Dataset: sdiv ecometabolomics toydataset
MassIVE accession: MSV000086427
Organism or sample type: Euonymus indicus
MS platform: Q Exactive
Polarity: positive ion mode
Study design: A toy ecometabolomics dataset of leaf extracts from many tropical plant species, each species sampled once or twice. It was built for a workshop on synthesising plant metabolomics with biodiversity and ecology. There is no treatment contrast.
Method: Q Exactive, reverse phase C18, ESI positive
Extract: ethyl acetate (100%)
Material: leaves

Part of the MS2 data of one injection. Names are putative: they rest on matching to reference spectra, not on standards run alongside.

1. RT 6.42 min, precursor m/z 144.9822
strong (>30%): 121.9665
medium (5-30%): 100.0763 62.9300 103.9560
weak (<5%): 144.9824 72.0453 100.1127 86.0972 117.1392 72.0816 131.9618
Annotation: No annotation.

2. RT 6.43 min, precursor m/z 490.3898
strong (>30%): 95.0862 [C7H11+] 455.3517 173.1328 [C13H17+] 109.1016 [C8H13+] 490.3900 [C30H52NO4+ (precursor)] 397.3097 81.0706 [C6H9+] 123.0805 [C8H11O+] 111.1172 [C8H15+] 437.3414 [C30H45O2+ loss of 2 H2O + NH3] 123.1170 [C9H15+] 147.0807 [C10H11O+] 69.0706 [C5H9+] 137.1327 [C10H17+] 149.1328 [C11H17+] 171.1171 [C13H15+] 215.1433 [C15H19O+] 131.0860 [C10H11+] 177.0914 [C11H13O2+]
medium (5-30%): 185.1329 [C14H17+] 107.0860 [C8H11+] 135.1172 [C10H15+]
Annotation: Ion C30H52NO4+, likely [M+NH4]+ of C30H48O4; structure open.

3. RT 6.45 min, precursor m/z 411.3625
strong (>30%): 411.3623 [C29H47O+ (precursor)] 95.0862 [C7H11+] 393.3524 [C29H45+ loss of H2O]
medium (5-30%): 81.0707 [C6H9+] 157.1012 [C12H13+] 175.1121 [C12H15O+] 159.1171 [C12H15+] 69.0709 [C5H9+] 145.1013 [C11H13+] 109.1018 [C8H13+] 133.1017 [C10H13+] 147.1171 [C11H15+] 105.0705 [C8H9+] 93.0707 [C7H9+] 107.0862 [C8H11+] 83.0861 [C6H11+] 71.0865 [C5H11+] 119.0859 [C9H11+] 121.1013 [C9H13+] 131.0856 [C10H11+] 57.0710 [C4H9+] 171.1174 [C13H15+]
Annotation: The ion is C29H47O+.

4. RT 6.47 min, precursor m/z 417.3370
strong (>30%): 417.3364 [C27H45O3+ (precursor)] 95.0860 [C7H11+] 109.1015 [C8H13+] 205.1948 [C15H25+] 399.3250 123.1170 [C9H15+]
medium (5-30%): 135.1172 [C10H15+] 81.0705 [C6H9+] 121.1014 [C9H13+] 149.1328 [C11H17+] 107.0858 [C8H11+] 69.0706 [C5H9+] 163.1480 [C12H19+] 207.1379 [C13H19O2+] 177.1636 [C13H21+] 93.0704 [C7H9+] 191.1788 147.1170 [C11H15+] 111.1171 [C8H15+] 219.2107 [C16H27+] 137.1329 [C10H17+] 67.0549 [C5H7+]
Annotation: The ion is C27H45O3+.
Possible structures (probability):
3-Epicabraleahydroxylactone, CC1(C2CCC3(C)C2CCC2C4(C)CCC(O)C(C)(C)C4CCC23C)CCC(=O)O1 as [M+H]+ (16%)
7beta-isopropylchenodeoxycholic acid, CC(CCC(=O)O)C1CCC2C3C(CCC12C)C1(C)CCC(O)CC1CC3(O)C(C)C as [M+H-H2O]+ (11%)
CCC1C(O)C2C(CCC3(C)C(C(C)CCC(=O)O)CCC23C)C2(C)CCC(O)CC12 as [M+H-H2O]+ (7%)
not listed (66%)

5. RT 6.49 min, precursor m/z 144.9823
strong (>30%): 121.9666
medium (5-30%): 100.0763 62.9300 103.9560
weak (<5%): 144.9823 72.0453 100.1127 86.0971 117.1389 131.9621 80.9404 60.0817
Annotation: Not annotated.

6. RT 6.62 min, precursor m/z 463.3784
strong (>30%): 177.0916 [C11H13O2+] 445.3681 [C29H49O3+ loss of H2O] 139.0762 [C8H11O2+]
medium (5-30%): 69.0710 [C5H9+] 83.0864 [C6H11+] 179.0710 [C10H11O3+] 403.3565 463.3777 [C29H51O4+ (precursor)] 137.0603 [C8H9O2+] 71.0864 [C5H11+] 167.0705 [C9H11O3+] 151.0758 [C9H11O2+] 427.3589 [C29H47O2+ loss of 2 H2O] 417.3723 57.0710 [C4H9+] 97.1019 [C7H13+] 85.1021 [C6H13+] 165.0557 [C9H9O3+] 81.0710 [C6H9+] 399.3647 [C28H47O+ loss of CH2O2 + H2O] 181.0872 [C10H13O3+] 193.0866 [C11H13O3+]
Annotation: The ion is C29H51O4+.

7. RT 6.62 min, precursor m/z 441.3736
strong (>30%): 441.3744 [C30H49O2+ (precursor)] 109.1018 [C8H13+] 95.0863 [C7H11+]
medium (5-30%): 121.1017 [C9H13+] 107.0862 [C8H11+] 135.1173 [C10H15+] 81.0707 [C6H9+] 205.1957 [C15H25+] 423.3667 123.1172 [C9H15+] 149.1330 [C11H17+] 69.0709 [C5H9+] 119.0860 [C9H11+] 137.1327 [C10H17+] 163.1487 [C12H19+] 93.0707 [C7H9+] 189.1642 [C14H21+] 133.1015 [C10H13+] 177.1643 [C13H21+] 191.1802 [C14H23+] 159.1171 [C12H15+] 219.1750 [C15H23O+]
Annotation: The ion is C30H49O2+. Likely class: Prenol lipids.

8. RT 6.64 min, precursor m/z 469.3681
strong (>30%): 469.3679 [C31H49O3+ (precursor)] 189.1640 [C14H21+] 229.1591 [C16H21O+]
medium (5-30%): 451.3600 [C31H47O2+ loss of H2O] 195.1016 [C11H15O3+] 221.1911 [C15H25O+] 109.1018 [C8H13+] 95.0860 [C7H11+] 215.1431 [C15H19O+] 121.1016 [C9H13+] 181.0867 [C10H13O3+] 135.1170 [C10H15+] 247.1708 [C16H23O2+] 283.2067 [C20H27O+] 147.1172 [C11H15+] 119.0861 [C9H11+] 133.1015 [C10H13+] 175.1484 [C13H19+] 107.0861 [C8H11+] 69.0709 [C5H9+] 121.0653 [C8H9O+] 81.0707 [C6H9+]
Annotation: Ion C31H49O3+, likely [M+H]+ of C31H48O3; structure open.

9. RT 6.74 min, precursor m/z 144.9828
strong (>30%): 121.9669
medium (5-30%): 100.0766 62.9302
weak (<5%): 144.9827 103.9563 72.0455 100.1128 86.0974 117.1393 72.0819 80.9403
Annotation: No confident match or formula.

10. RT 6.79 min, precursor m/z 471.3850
strong (>30%): 453.3752 [C31H49O2+ loss of H2O] 95.0866 [C7H11+] 471.3889 [C31H51O3+ (precursor)] 109.1022 [C8H13+] 121.1021 [C9H13+]
medium (5-30%): 135.1175 [C10H15+] 81.0710 [C6H9+] 421.3489 [C30H45O+ loss of CH6O2] 149.1330 [C11H17+] 133.1018 [C10H13+] 107.0865 [C8H11+] 123.1177 [C9H15+] 137.1331 [C10H17+] 119.0865 [C9H11+] 175.1494 [C13H19+] 205.1955 [C15H25+] 69.0710 [C5H9+] 173.1335 [C13H17+] 147.1178 [C11H15+] 93.0709 [C7H9+] 151.1491 [C11H19+] 145.1019 [C11H13+]
Annotation: The ion is C31H51O3+.

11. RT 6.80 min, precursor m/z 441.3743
strong (>30%): 441.3797 95.0864 [C7H11+]
medium (5-30%): 109.1019 [C8H13+] 121.1019 [C9H13+] 81.0709 [C6H9+] 205.1960 123.1174 [C9H15+] 107.0863 [C8H11+] 135.1172 [C10H15+] 69.0709 [C5H9+] 149.1328 [C11H17+] 137.1331 111.1175 163.1487 [C12H19+] 147.1172 [C11H15+] 149.0965 161.1323 [C12H17+] 93.0707 [C7H9+] 159.1171 [C12H15+] 119.0859 [C9H11+]
weak (<5%): 67.0552 [C5H7+] 177.1643
Annotation: C30H52O4, [M+H-2H2O]+: Protopanaxatriol or an isomer (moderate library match). CC(C)=CCCC(C)(O)C1CCC2(C)C1C(O)CC1C3(C)CCC(O)C(C)(C)C3C(O)CC12C. Class: Lipids and lipid-like molecules / Prenol lipids.

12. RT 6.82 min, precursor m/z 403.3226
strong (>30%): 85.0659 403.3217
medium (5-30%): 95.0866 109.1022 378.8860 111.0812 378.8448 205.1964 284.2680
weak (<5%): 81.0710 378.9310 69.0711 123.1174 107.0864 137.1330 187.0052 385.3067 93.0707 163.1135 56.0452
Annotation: Unassigned.

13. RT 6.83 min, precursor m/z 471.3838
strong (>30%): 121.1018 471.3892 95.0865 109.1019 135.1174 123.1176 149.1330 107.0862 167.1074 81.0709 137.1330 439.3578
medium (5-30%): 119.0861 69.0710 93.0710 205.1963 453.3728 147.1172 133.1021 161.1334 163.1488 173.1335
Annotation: Unassigned.

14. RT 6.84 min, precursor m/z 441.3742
strong (>30%): 441.3752 [C30H49O2+ (precursor)] 95.0863 [C7H11+] 109.1019 [C8H13+] 149.0966 [C10H13O+] 121.1017 [C9H13+] 123.1175 [C9H15+]
medium (5-30%): 423.3638 [C30H47O+ loss of H2O] 149.1331 [C11H17+] 205.1956 [C15H25+] 163.1487 [C12H19+] 107.0862 [C8H11+] 81.0709 [C6H9+] 167.1071 [C10H15O2+] 219.2110 [C16H27+] 135.1178 [C10H15+] 137.1334 [C10H17+] 69.0709 [C5H9+] 93.0709 [C7H9+] 111.1175 [C8H15+] 67.0553 [C5H7+] 205.1597 [C14H21O+] 119.0864 [C9H11+]
Annotation: Ion C30H49O2+, likely [M+H]+ of C30H48O2; structure open. Likely class: Prenol lipids.
Possible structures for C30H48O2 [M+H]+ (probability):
allobetulone, CC1(C)CCC23CCC4(C)C(CCC5C6(C)CCC(=O)C(C)(C)C6CCC54C)C2C1OC3 (8%)
Canophyllal, CC1C(=O)CCC2C1(C)CCC1C2(C)CCC2(C)C3CC(C)(C)CCC3(C=O)CCC12C (6%)
not listed (86%)

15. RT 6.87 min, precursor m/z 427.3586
strong (>30%): 427.3591 [C29H47O2+ (precursor)] 409.3480 [C29H45O+ loss of H2O] 95.0864 [C7H11+] 81.0709 [C6H9+] 159.1175 [C12H15+] 381.3525 [C28H45+ loss of CH2O2] 69.0710 [C5H9+] 145.1017 [C11H13+]
medium (5-30%): 109.1021 [C8H13+] 147.1177 [C11H15+] 107.0865 [C8H11+] 121.1020 [C9H13+] 135.1176 [C10H15+] 133.1019 [C10H13+] 123.1177 [C9H15+] 119.0863 [C9H11+] 105.0706 [C8H9+] 71.0865 [C5H11+] 391.3368 [C29H43+ loss of 2 H2O] 83.0867 [C6H11+] 161.1332 [C12H17+] 199.1490 [C15H19+]
Annotation: The ion is C29H47O2+.

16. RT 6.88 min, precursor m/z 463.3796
strong (>30%): 427.3587 [C29H47O2+ loss of 2 H2O] 381.3527 399.3639 [C28H47O+ loss of CH2O2 + H2O] 95.0864 [C7H11+] 409.3472 [C29H45O+ loss of 3 H2O] 145.1019 [C11H13+]
medium (5-30%): 81.0710 [C6H9+] 159.1175 [C12H15+] 147.1175 [C11H15+] 445.3706 [C29H49O3+ loss of H2O] 109.1020 [C8H13+] 69.0711 [C5H9+] 107.0864 [C8H11+] 133.1018 [C10H13+] 123.1177 [C9H15+] 85.1022 [C6H13+] 71.0867 [C5H11+] 161.1328 [C12H17+] 57.0711 207.1387 93.0708 [C7H9+] 135.1172 [C10H15+]
Annotation: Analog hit: cholestan-6-oxo-3,5-diol (LMST01010126) | CC(C)CCCC(C)C1CCC2C3CC(=O)C4(O)CC(O)CCC4(C)C3CCC12C | [M+H]+ | delta +44.0262 | +C2H4O. Likely C29H50O4, observed as [M+H]+. The formula is firmer than the structure.

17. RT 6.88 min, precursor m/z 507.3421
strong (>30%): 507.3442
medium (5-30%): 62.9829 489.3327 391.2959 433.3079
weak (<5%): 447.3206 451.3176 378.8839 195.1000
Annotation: Not annotated.

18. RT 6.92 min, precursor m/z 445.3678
strong (>30%): 427.3584 [C29H47O2+ loss of H2O] 381.3517 399.3620 445.3704 [C29H49O3+ (precursor)] 95.0862 [C7H11+] 159.1167 [C12H15+]
medium (5-30%): 69.0708 [C5H9+] 147.1173 [C11H15+] 409.3445 109.1016 [C8H13+] 81.0707 [C6H9+] 145.1013 [C11H13+] 107.0862 [C8H11+] 57.0708 [C4H9+] 93.0706 [C7H9+] 133.1016 [C10H13+] 123.1176 [C9H15+] 71.0866 [C5H11+] 121.1015 [C9H13+] 135.1169 [C10H15+] 149.1329 [C11H17+] 161.1328 [C12H17+]
Annotation: Level 3: related to the [M+H-H2O]+ ion of cholestan-6-oxo-3,5-diol (LMST01010126), CC(C)CCCC(C)C1CCC2C3CC(=O)C4(O)CC(O)CCC4(C)C3CCC12C, with +C2H4O (+44.0262 Da). Ion formula C29H49O3+. The link is tentative. Co-elutes with 16, which gives this ion as a fragment: possibly formed in the source.

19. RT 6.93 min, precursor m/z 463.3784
strong (>30%): 463.3817 [C29H51O4+ (precursor)]
medium (5-30%): 427.3569 [C29H47O2+ loss of 2 H2O] 95.0865 [C7H11+] 93.0706 [C7H9+] 403.3578 [C27H47O2+ loss of C2H4O2] 139.0758 [C8H11O2+] 69.0708 [C5H9+] 83.0863 [C6H11+] 153.0910 [C9H13O2+] 381.3550 445.3686 [C29H49O3+ loss of H2O] 421.3670 71.0864 [C5H11+] 111.0811 [C7H11O+] 207.1387 [C13H19O2+] 97.1020 [C7H13+] 81.0705 [C6H9+] 57.0708 [C4H9+] 181.1226 [C11H17O2+] 197.0456 399.3633 [C28H47O+ loss of CH2O2 + H2O] 121.1018 [C9H13+]
Annotation: The ion is C29H51O4+.

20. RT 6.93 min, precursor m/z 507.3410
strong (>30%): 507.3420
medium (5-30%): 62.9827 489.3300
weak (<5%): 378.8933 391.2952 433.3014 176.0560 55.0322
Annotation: Unassigned.

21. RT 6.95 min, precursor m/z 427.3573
strong (>30%): 109.1018 [C8H13+] 427.3573 [C29H47O2+ (precursor)] 121.1016 [C9H13+] 95.0862 [C7H11+]
medium (5-30%): 81.0706 [C6H9+] 147.1169 [C11H15+] 145.1012 [C11H13+] 107.0861 [C8H11+] 381.3539 [C28H45+ loss of CH2O2] 69.0708 [C5H9+] 159.1173 [C12H15+] 119.0864 [C9H11+] 93.0707 [C7H9+] 161.1326 [C12H17+] 133.1014 [C10H13+] 105.0702 [C8H9+] 131.0860 [C10H11+] 149.1327 [C11H17+] 199.1488 [C15H19+] 71.0866 [C5H11+] 135.1171 [C10H15+] 409.3487 [C29H45O+ loss of H2O]
Annotation: The ion is C29H47O2+.

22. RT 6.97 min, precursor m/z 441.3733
strong (>30%): 441.3739 [C30H49O2+ (precursor)]
medium (5-30%): 109.1019 [C8H13+] 121.1018 [C9H13+] 95.0863 [C7H11+] 123.1173 [C9H15+] 107.0865 [C8H11+]
weak (<5%): 149.1330 [C11H17+] 135.1173 [C10H15+] 81.0708 [C6H9+] 69.0710 [C5H9+] 163.1487 [C12H19+] 423.3631 [C30H47O+ loss of H2O] 205.1961 [C15H25+] 203.1435 [C14H19O+] 93.0706 [C7H9+] 119.0862 [C9H11+] 137.1330 [C10H17+] 191.1800 [C14H23+] 111.1173 [C8H15+] 161.1329 [C12H17+] 133.1016 [C10H13+] 175.1484 [C13H19+]
Annotation: Ion C30H49O2+, likely [M+H]+ of C30H48O2; structure open. Likely class: Prenol lipids.
Possible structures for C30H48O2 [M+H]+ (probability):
allobetulone, CC1(C)CCC23CCC4(C)C(CCC5C6(C)CCC(=O)C(C)(C)C6CCC54C)C2C1OC3 (8%)
Canophyllal, CC1C(=O)CCC2C1(C)CCC1C2(C)CCC2(C)C3CC(C)(C)CCC3(C=O)CCC12C (6%)
not listed (86%)

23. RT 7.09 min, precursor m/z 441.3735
strong (>30%): 109.1018 [C8H13+] 95.0863 [C7H11+] 441.3736 [C30H49O2+ (precursor)] 121.1016 [C9H13+] 107.0861 [C8H11+] 123.1173 [C9H15+] 205.1955 [C15H25+]
medium (5-30%): 81.0708 [C6H9+] 135.1171 [C10H15+] 69.0708 [C5H9+] 133.1014 [C10H13+] 137.1326 [C10H17+] 149.1332 [C11H17+] 67.0552 [C5H7+] 119.0859 [C9H11+] 93.0706 [C7H9+] 191.1796 [C14H23+] 249.1855 [C16H25O2+] 111.1175 [C8H15+] 163.1486 [C12H19+] 177.1640 [C13H21+] 83.0864 [C6H11+]
Annotation: The ion is C30H49O2+. Likely class: Prenol lipids.

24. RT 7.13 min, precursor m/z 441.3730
strong (>30%): 109.1017 [C8H13+] 95.0862 [C7H11+] 441.3735 [C30H49O2+ (precursor)] 121.1017 [C9H13+] 107.0861 [C8H11+] 123.1172 [C9H15+] 81.0707 [C6H9+]
medium (5-30%): 205.1950 [C15H25+] 135.1172 [C10H15+] 69.0708 [C5H9+] 149.1330 [C11H17+] 133.1016 [C10H13+] 137.1329 [C10H17+] 119.0856 [C9H11+] 93.0706 [C7H9+] 147.1174 [C11H15+] 67.0552 [C5H7+] 163.1483 [C12H19+] 191.1797 [C14H23+] 203.1798 [C15H23+] 111.1174 [C8H15+] 217.1957 [C16H25+]
Annotation: The ion is C30H49O2+. Likely class: Prenol lipids.

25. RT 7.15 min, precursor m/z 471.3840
strong (>30%): 471.3869 [C31H51O3+ (precursor)] 95.0862 [C7H11+]
medium (5-30%): 109.1017 [C8H13+] 439.3601 [C30H47O2+ loss of CH4O] 107.0861 [C8H11+] 121.1017 [C9H13+] 123.1173 [C9H15+] 133.1016 [C10H13+] 378.8851 219.1748 [C15H23O+] 81.0708 [C6H9+] 135.1167 [C10H15+] 378.9299 135.0813 [C9H11O+] 147.1171 [C11H15+] 453.3765 119.0860 [C9H11+] 69.0708 [C5H9+] 201.1644 [C15H21+] 149.1326 [C11H17+] 421.3472 [C30H45O+ loss of CH6O2] 145.1012 [C11H13+]
Annotation: Ion C31H51O3+, likely [M+H]+ of C31H50O3; structure open.
